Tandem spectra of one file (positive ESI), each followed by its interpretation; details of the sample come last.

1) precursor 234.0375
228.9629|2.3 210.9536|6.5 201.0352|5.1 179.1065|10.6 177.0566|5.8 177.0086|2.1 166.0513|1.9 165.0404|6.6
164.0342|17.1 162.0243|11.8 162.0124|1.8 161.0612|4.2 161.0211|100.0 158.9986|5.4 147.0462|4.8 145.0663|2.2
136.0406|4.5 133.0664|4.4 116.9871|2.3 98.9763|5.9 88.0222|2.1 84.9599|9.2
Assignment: Ion C9H9NNaO5+, likely [M+Na]+ of C9H9NO5; structure open. Another ion of the same compound would help confirm this. RT = 0.9 min.
Fragment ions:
161.0211: C7H6NaO3+ (C2H3NO2 lost)
164.0342: C8H6NO3+ (CH3NaO2 lost)

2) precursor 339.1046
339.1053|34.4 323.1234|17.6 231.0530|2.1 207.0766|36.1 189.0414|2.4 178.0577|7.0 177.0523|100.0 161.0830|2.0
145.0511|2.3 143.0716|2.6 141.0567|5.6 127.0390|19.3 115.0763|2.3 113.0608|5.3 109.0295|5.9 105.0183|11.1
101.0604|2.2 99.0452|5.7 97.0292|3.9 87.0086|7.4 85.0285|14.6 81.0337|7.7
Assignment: Ion C14H20NaO8+, likely [M+Na]+ of C14H20O8; structure open. RT = 0.9 min.
Possible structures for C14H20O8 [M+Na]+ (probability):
CC(C)=C1OC(C)=C(OC2OC(CO)C(O)C(O)C2O)C1=O (0.10)
other (0.90)
Fragment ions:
81.0337: C5H5O+
85.0285: C4H5O2+
87.0086: C3H3O3+
105.0183: C3H5O4+
113.0608: C6H9O2+
127.0390: C6H7O3+
177.0523: C8H10NaO3+ (C6H10O5 lost)
339.1053: C14H20NaO8+ precursor

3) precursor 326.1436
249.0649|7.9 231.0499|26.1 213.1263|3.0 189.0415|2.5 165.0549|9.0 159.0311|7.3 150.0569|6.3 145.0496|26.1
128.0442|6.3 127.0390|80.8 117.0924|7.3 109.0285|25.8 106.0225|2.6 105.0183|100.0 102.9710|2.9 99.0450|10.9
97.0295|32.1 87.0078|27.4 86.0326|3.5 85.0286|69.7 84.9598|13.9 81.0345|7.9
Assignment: Ion C12H24NO9+, likely [M+NH4]+ of C12H20O9; structure open. RT = 1.0 min.
Possible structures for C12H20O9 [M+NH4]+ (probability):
CC(C)OC1OC(COC(=O)CC(=O)O)C(O)C(O)C1O (in silico) (0.15)
CCCOC1OC(COC(=O)CC(=O)O)C(O)C(O)C1O (in silico) (0.07)
other (0.78)
Fragment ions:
81.0345: C5H5O+
85.0286: C4H5O2+
87.0078: C3H3O3+
99.0450: C5H7O2+
105.0183: C3H5O4+
109.0285: C6H5O2+
127.0390: C6H7O3+ (C6H17NO6 lost)
145.0496: C6H9O4+ (C6H15NO5 lost)
165.0549: C9H9O3+ (C3H15NO6 lost)
231.0499: C9H11O7+ (C3H13NO2 lost)

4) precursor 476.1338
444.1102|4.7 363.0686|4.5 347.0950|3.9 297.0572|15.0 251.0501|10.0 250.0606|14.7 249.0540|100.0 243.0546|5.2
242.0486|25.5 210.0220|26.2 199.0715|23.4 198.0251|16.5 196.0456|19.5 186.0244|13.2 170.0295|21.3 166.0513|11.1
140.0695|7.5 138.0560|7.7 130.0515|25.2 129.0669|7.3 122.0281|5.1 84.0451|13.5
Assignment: Unassigned. RT = 0.9 min

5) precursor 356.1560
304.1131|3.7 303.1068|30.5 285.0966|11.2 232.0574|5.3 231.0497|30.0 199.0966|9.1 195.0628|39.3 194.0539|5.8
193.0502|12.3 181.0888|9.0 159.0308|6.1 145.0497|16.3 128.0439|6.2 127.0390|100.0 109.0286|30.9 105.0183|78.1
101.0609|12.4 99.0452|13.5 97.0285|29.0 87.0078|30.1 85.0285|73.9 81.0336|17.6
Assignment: Ion C13H26NO10+, likely [M+NH4]+ of C13H22O10; structure open. RT = 1.0 min.
Fragment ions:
81.0336: C5H5O+
85.0285: C4H5O2+
87.0078: C3H3O3+
97.0285: C5H5O2+
105.0183: C3H5O4+
109.0286: C6H5O2+
127.0390: C6H7O3+
145.0497: C6H9O4+
193.0502: C10H9O4+ (C3H17NO6 lost)
199.0966: C10H15O4+ (C3H11NO6 lost)
285.0966: C13H17O7+ (H9NO3 lost)
303.1068: C13H19O8+ (2 H2O + NH3 lost)

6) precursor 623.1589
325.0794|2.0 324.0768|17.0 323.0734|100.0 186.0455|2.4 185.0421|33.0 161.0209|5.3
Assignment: The ion is C26H32NaO16+. RT = 0.8 min.
Fragment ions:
161.0209: C7H6NaO3+
185.0421: C6H10NaO5+
323.0734: C13H16NaO8+

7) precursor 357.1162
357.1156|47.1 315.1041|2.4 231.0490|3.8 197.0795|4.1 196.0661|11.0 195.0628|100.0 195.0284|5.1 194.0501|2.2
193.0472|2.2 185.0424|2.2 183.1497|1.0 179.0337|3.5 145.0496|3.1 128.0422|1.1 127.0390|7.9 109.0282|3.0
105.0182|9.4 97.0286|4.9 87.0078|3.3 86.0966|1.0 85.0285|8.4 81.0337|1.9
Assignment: Ion C14H22NaO9+, likely [M+Na]+ of C14H22O9; structure open. RT = 0.8 min.
Fragment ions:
85.0285: C4H5O2+
97.0286: C5H5O2+
105.0182: C3H5O4+
127.0390: C6H7O3+
195.0284: C9H7O5+ (C5H15NaO4 lost)
195.0628: C8H12NaO4+ (C6H10O5 lost)
197.0795: C8H14NaO4+ (C6H8O5 lost)
357.1156: C14H22NaO9+ precursor

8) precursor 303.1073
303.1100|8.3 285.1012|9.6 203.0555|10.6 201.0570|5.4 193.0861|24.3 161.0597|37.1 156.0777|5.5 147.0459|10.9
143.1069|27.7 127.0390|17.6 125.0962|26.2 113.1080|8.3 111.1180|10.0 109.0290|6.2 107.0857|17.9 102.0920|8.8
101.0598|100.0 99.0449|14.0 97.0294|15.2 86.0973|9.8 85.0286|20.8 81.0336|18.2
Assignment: The ion is C13H19O8+. Another ion of the same compound would help confirm this. RT = 0.9 min.
Fragment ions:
81.0336: C5H5O+
85.0286: C4H5O2+
97.0294: C5H5O2+
99.0449: C5H7O2+
101.0598: C5H9O2+
107.0857: C8H11+ (C5H8O8 lost)
109.0290: C6H5O2+ (C7H14O6 lost)
125.0962: C8H13O+ (C5H6O7 lost)
127.0390: C6H7O3+ (C7H12O5 lost)
143.1069: C8H15O2+ (C5H4O6 lost)
161.0597: C10H9O2+ (C3H10O6 lost)
193.0861: C11H13O3+ (C2H6O5 lost)
203.0555: C8H11O6+ (C5H8O2 lost)
303.1100: C13H19O8+ precursor

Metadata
Sample origin: Zea mays
Mass spectrometer: Q-Exactive
Preparation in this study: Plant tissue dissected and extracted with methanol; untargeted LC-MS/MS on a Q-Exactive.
Material: corn plant tissue
Treatment: untreated control
Extract: methanol
Title: Corn-Bacillus Interaction V
Keywords: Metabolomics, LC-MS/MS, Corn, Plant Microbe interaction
